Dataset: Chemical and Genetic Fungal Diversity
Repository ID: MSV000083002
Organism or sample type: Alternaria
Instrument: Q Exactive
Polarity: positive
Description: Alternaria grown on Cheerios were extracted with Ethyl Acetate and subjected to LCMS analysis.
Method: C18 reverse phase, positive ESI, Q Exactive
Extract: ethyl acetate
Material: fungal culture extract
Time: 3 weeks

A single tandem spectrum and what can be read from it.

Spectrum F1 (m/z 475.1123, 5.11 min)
    59.0606|5 C2H7N2+
    71.0491|2
    81.0697|1
    83.0853|1
    95.0854|1
    97.0646|1
    111.0803|1
    121.1011|1
    153.0910|1
    203.1066|3
    221.1169|1
    282.0761|1
    378.0493|2
    411.0965|100 C14H13F2N8O5+ loss of CH2O2 + H2O
    412.0995|13
    413.1125|3
    429.1070|64 C14H15F2N8O6+ loss of CH2O2
    430.1107|9
    434.1121|2
    439.0914|15 C15H13F2N8O6+ loss of 2 H2O
    439.2422|1
    439.2852|1
    440.0948|2
    447.1172|9 C14H17F2N8O7+ loss of CO
    448.1209|2
    452.1241|2
    457.1021|49 C15H15F2N8O7+ loss of H2O
    457.2955|1
    458.1054|7
    470.1335|1
    475.1122|41 C15H17F2N8O8+ (precursor)
Assignment: Best formula C15H16F2N8O8 as [M+H]+; not identified further.
